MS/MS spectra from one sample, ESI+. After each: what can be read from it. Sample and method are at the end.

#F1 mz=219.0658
219.0655 100 C12H11O4+ precursor; 191.0703 95 C11H11O3+ (loss of CO); 192.0737 14; 176.0469 13 C10H8O3+•; 90.9768 6
Interpretation: Ion C12H11O4+, likely [M+H]+ of C12H10O4; structure open. Confidence 0.97. RT = 3.3 min.
Chance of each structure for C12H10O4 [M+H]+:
  0.09 4-hydroxy-7-methoxy-3-methylnaphthalene-1,2-dione, COc1ccc2c(c1)C(=O)C(=O)C(C)=C2O
  0.05 5-hydroxy-2-methoxy-7-methylnaphthalene-1,4-dione, COC1=CC(=O)c2c(O)cc(C)cc2C1=O
  0.04 8-Hydroxy-2-methoxy-6-methyl-1,4-naphthoquinone, COC1=CC(=O)c2cc(C)cc(O)c2C1=O
  0.82 other

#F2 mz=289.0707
289.0702 100 C15H13O6+ precursor; 163.0391 80 C9H7O3+ (loss of C6H6O3); 153.0183 71 C7H5O4+ (loss of C8H8O2); 164.0424 10; 179.0338 9 C9H7O4+ (loss of C6H6O2); 90.9766 8; 171.0289 7 C7H7O5+ (loss of C8H6O); 145.0285 7 C9H5O2+ (loss of C6H8O4); 154.0216 6; 259.1437 4
Interpretation: Eriodictyol, C15H12O6, [M+H]+, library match (level 2). SMILES O=C1CC(c2ccc(O)c(O)c2)Oc2cc(O)cc(O)c21 The spectrum does not separate it from 3-(3,4-Dihydroxyphenyl)-1-(2,4,6-trihydroxyphenyl)prop-2-en-1-one (O=C(C=Cc1ccc(O)c(O)c1)c1c(O)cc(O)cc1O). (Phenylpropanoids and polyketides / Flavonoids). RT = 3.2 min

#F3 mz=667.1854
667.1848 100 C28H36NaO17+ precursor; 329.0848 42; 361.0898 22; 167.0340 13 C8H7O4+; 177.0570 6; 330.0943 6; 331.0872 2; 362.0978 2; 86.0973 2; 374.7348 1
Interpretation: Ion C28H36NaO17+, likely [M+Na]+ of C28H36O17; structure open. Likely class: Carboxylic acids and derivatives. Confidence 0.93. RT = 2.8 min

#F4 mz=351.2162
137.0597 100 C8H9O2+; 277.1840 45; 351.2198 36 C20H31O5+ precursor; 230.1407 27; 81.0702 22 C6H9+; 259.2100 19; 111.0443 18 C6H7O2+; 147.1171 17 C11H15+; 121.1012 17 C9H13+; 231.1742 16 C16H23O+ (loss of C4H8O4)
Interpretation: Composition C20H31O5+; not identified further. Confidence 0.98. RT = 4.1 min

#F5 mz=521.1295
273.0754 100 C15H13O5+; 153.0184 37 C7H5O4+; 171.0290 29 C7H7O5+; 147.0441 19 C9H7O2+; 274.0788 18; 135.1185 5; 85.0292 5 C4H5O2+; 203.1828 4; 86.0974 4; 119.0870 4
Interpretation: Ion C24H25O13+, likely [M+H]+ of C24H24O13; structure open. Likely class: Flavonoids. Confidence 0.94. RT = 3.0 min.
Chance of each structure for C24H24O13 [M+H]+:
  0.48 O=C(O)CC(=O)OCC1OC(Oc2cc(O)c3c(c2)OC(c2ccc(O)cc2)CC3=O)C(O)C(O)C1O
  0.04 O=C(O)CC(=O)OCC1OC(Oc2ccc(C3CC(=O)c4c(O)cc(O)cc4O3)cc2)C(O)C(O)C1O (in silico)
  0.48 other

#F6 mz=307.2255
275.1999 100 C18H27O2+ (loss of CH4O); 107.0855 66 C8H11+; 81.0701 54 C6H9+; 119.0856 42 C9H11+ (loss of C10H20O3); 125.0961 40; 93.0698 38 C7H9+; 105.0698 37 C8H9+; 291.1950 37; 97.1013 35; 133.1012 35 C10H13+ (loss of C9H18O3)
Interpretation: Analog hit: 8-[3-oxo-2-[(E)-pent-2-enyl]cyclopenten-1-yl]octanoic acid | CCC=CCC1=C(CCCCCCCC(=O)O)CCC1=O | [M+H]+ | delta +14.0157 | +CH2. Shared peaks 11, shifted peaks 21. So [M+H]+ of C19H30O3. The formula is firmer than the structure. RT = 4.3 min

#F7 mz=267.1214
267.1202 100 C12H20NaO5+ precursor; 209.0785 22 C9H14NaO4+ (loss of C3H6O); 258.1016 6; 249.1138 4; 193.0866 4 C11H13O3+ (loss of CH7NaO2); 84.9599 3; 138.1294 2; 210.0856 2; 136.0633 2; 81.0706 2 C6H9+ (loss of C6H11NaO5)
Interpretation: Ion C12H20NaO5+, likely [M+Na]+ of C12H20O5; structure open. Confidence 0.91. RT = 2.8 min

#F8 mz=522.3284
275.2002 100 C18H27O2+; 107.0855 73 C8H11+; 125.0964 47 C8H13O+; 203.1280 46 C10H19O4+; 289.2154 37; 81.0700 33 C6H9+; 173.1194 33 C12H15N+•; 133.1012 32 C10H13+; 195.1378 32 C12H19O2+; 95.0856 31 C7H11+
Interpretation: Composition C25H48NO10+; not identified further. Confidence 0.93. RT = 3.7 min

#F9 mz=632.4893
93.0699 100 C7H9+; 121.1011 85 C9H13+; 81.0700 73 C6H9+; 135.1167 71 C10H15+; 107.0855 71 C8H11+; 95.0856 68 C7H11+; 79.0544 61 C6H7+; 291.2315 56 C19H31O2+; 133.1011 50 C10H13+; 119.0856 50 C9H11+
Interpretation: Ion C38H66NO6+; neutral C38H65NO6, RDBE 7; structure open. RT = 6.3 min

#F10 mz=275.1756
275.1752 100 C16H23N2O2+ precursor; 257.1648 23 C16H21N2O+ (loss of H2O); 200.1646 10; 258.1679 6; 168.1408 3; 132.0701 2; 210.9540 1; 84.9606 1; 148.1002 1
Interpretation: Composition C16H23N2O2+; not identified further. Confidence 0.97. RT = 2.8 min

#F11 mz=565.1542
177.0330 100; 301.0342 89 C15H9O7+; 391.0810 80; 511.1224 75 C26H23O11+ (loss of 3 H2O); 166.0500 72; 493.1128 56 C26H21O10+ (loss of H8O4); 409.0904 55; 481.1125 54 C25H21O10+ (loss of CH8O4); 194.0450 51; 529.1345 38 C26H25O12+ (loss of 2 H2O)
Interpretation: Ion C26H29O14+, likely [M+H]+ of C26H28O14; structure open. Confidence 0.95. RT = 2.6 min

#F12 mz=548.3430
263.2368 100 C18H31O+; 245.2264 88 C18H29+; 337.2735 80 C21H37O3+; 95.0856 62 C7H11+; 81.0701 60 C6H9+; 109.1012 48 C8H13+; 123.1169 31 C9H15+; 338.2769 26; 264.2401 26; 83.0857 26 C6H11+
Interpretation: Ion C27H50NO10+, likely [M+NH4]+ of C27H46O10; structure open. Likely class: Fatty Acyls. Confidence 0.92. RT = 5.2 min

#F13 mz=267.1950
235.1693 100 C15H23O2+ (loss of CH4O); 109.0648 97 C7H9O+ (loss of C9H18O2); 81.0700 63 C6H9+ (loss of C10H18O3); 179.1431 54 C12H19O+ (loss of C4H8O2); 107.0855 43 C8H11+ (loss of C8H16O3); 119.0856 38 C9H11+ (loss of C7H16O3); 93.0699 35 C7H9+ (loss of C9H18O3); 95.0855 28 C7H11+ (loss of C9H16O3); 133.1012 28 C10H13+ (loss of C6H14O3); 121.1012 26 C9H13+ (loss of C7H14O3)
Interpretation: Composition C16H27O3+; not identified further. Confidence 0.99. RT = 5.3 min

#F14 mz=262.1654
227.1279 100 C12H19O4+ (loss of H2O + NH3); 191.1067 59 C12H15O2+ (loss of H9NO3); 181.1224 38 C11H17O2+ (loss of CH7NO3); 163.1122 35 C11H15O+ (loss of CH9NO4); 111.0443 24 C6H7O2+ (loss of C6H17NO3); 228.1312 20; 90.9767 16; 209.1177 15 C12H17O3+ (loss of 2 H2O + NH3); 109.1015 15 C8H13+ (loss of C4H11NO5); 192.1105 14
Interpretation: Composition C12H24NO5+; not identified further. Confidence 1.00. RT = 3.0 min

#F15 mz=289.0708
289.0704 100 C15H13O6+ precursor; 163.0391 77 C9H7O3+ (loss of C6H6O3); 153.0184 70 C7H5O4+ (loss of C8H8O2); 195.1016 16; 227.1279 14; 171.0290 11 C7H7O5+ (loss of C8H6O); 169.0861 11; 90.9767 10; 84.9598 9; 179.0340 8 C9H7O4+ (loss of C6H6O2)
Interpretation: Ion C15H13O6+, likely [M+H]+ of C15H12O6; structure open. Confidence 1.00. RT = 2.8 min.
Chance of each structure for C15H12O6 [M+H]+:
  0.17 Eriodictyol, O=C1CC(c2ccc(O)c(O)c2)Oc2cc(O)cc(O)c21
  0.07 2',3,4,4',6'-pentahydroxychalcone, O=C(C=Cc1ccc(O)c(O)c1)c1c(O)cc(O)cc1O
  0.76 other

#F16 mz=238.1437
178.1227 100 C11H16NO+ (loss of C2H4O2); 238.1438 92 C13H20NO3+ precursor; 179.1263 14; 181.1222 6 C11H17O2+ (loss of C2H3NO); 109.0649 6 C7H9O+ (loss of C6H11NO2); 136.1121 6 C9H14N+ (loss of C4H6O3); 178.0506 6; 196.0635 5; 137.0974 4; 93.0707 4
Interpretation: Composition C13H20NO3+; not identified further. Confidence 1.00. RT = 4.0 min

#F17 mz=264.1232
219.0654 100 C12H11O4+ (loss of C2H7N); 191.0704 19 C11H11O3+ (loss of C3H7NO); 220.0687 16; 87.0441 12 C4H7O2+ (loss of C10H11NO2); 219.1159 4; 192.0761 3
Interpretation: Composition C14H18NO4+; not identified further. Confidence 0.99. RT = 3.3 min

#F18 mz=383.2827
83.0856 100 C6H11+; 277.2157 94 C18H29O2+ (loss of C4H10O3); 81.0708 55 C6H9+; 95.0855 50 C7H11+; 165.1277 50 C11H17O+; 383.2849 49; 93.0699 37 C7H9+; 309.2414 35 C19H33O3+ (loss of C3H6O2); 147.1169 34 C11H15+; 119.0871 30
Interpretation: Composition C22H39O5+; not identified further. Confidence 0.99. RT = 4.6 min

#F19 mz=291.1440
123.1169 100 C9H15+ (loss of C4H8O7); 81.0701 100 C6H9+; 151.1120 63 C10H15O+ (loss of C3H8O6); 84.9599 54; 141.1276 40 C9H17O+ (loss of C4H6O6); 133.1011 32 C10H13+ (loss of C3H10O7); 268.0174 30; 229.0782 22; 286.0278 19; 87.0085 19 C3H3O3+
Interpretation: Ion C13H23O7+, likely [M+H]+ of C13H22O7; structure open. Confidence 0.95. RT = 2.9 min

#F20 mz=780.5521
184.0732 100; 146.9817 40 C2H5NaO4P+; 86.0965 26 C5H12N+; 597.4849 14; 721.4777 8 C39H71NaO8P+ (loss of C3H9N); 780.5512 8 C42H80NNaO8P+ precursor; 598.4883 6; 124.9998 6; 722.4811 5; 95.0855 4
Interpretation: Composition C42H80NNaO8P+; not identified further. Likely class: Glycerophospholipids. Confidence 0.99. RT = 5.5 min

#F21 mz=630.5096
179.1428 100 C12H19O+; 275.2000 70 C18H27O2+; 337.2727 65 C21H37O3+; 81.0700 59 C6H9+; 95.0854 51 C7H11+; 277.2158 50 C18H29O2+; 135.1167 44 C10H15+; 93.0700 41 C7H9+; 107.0854 41 C8H11+; 613.4837 41 C39H65O5+ (loss of NH3)
Interpretation: Best ion formula, uncertain: C39H68NO5+. This ion alone may not settle the call. Confidence 0.89. RT = 6.4 min

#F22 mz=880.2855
177.0575 100 C13H7N+•; 109.0299 16; 169.0524 15 C11H7NO+•; 145.0306 14; 178.0610 11; 127.0408 9; 345.0970 7 C18H17O7+; 303.0921 6 C9H19O11+; 285.0753 3
Interpretation: Composition C40H50NO21+; not identified further. Likely class: Carboxylic acids and derivatives. Confidence 1.00. RT = 4.2 min

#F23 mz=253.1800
109.0649 100 C7H9O+ (loss of C8H16O2); 235.1693 91 C15H23O2+ (loss of H2O); 81.0701 84 C6H9+ (loss of C9H16O3); 107.0857 57 C8H11+ (loss of C7H14O3); 133.1013 52 C10H13+ (loss of C5H12O3); 93.0700 51 C7H9+ (loss of C8H16O3); 179.1433 47 C12H19O+ (loss of C3H6O2); 119.0856 47 C9H11+ (loss of C6H14O3); 95.0856 46 C7H11+ (loss of C8H14O3); 79.0544 34 C6H7+ (loss of C9H18O3)
Interpretation: Composition C15H25O3+; not identified further. Confidence 1.00. RT = 4.8 min

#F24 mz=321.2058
289.1794 100 C18H25O3+ (loss of CH4O); 125.0962 60 C8H13O+ (loss of C11H16O3); 159.0806 53 C11H11O+ (loss of C8H18O3); 97.1013 48 C7H13+; 107.0856 38 C8H11+; 135.0805 38 C9H11O+ (loss of C10H18O3); 271.1690 33 C18H23O2+ (loss of CH6O2); 81.0701 29 C6H9+; 113.0598 26 C6H9O2+; 79.0545 25 C6H7+
Interpretation: Ion C19H29O4+, likely [M+H]+ of C19H28O4; structure open. Confidence 0.93. RT = 5.1 min

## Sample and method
Sample origin: Zea mays
MS platform: Q-Exactive
Preparation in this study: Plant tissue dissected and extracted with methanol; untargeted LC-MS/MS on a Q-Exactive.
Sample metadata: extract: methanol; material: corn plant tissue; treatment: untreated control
Study: Corn-Bacillus Interaction V
Accession: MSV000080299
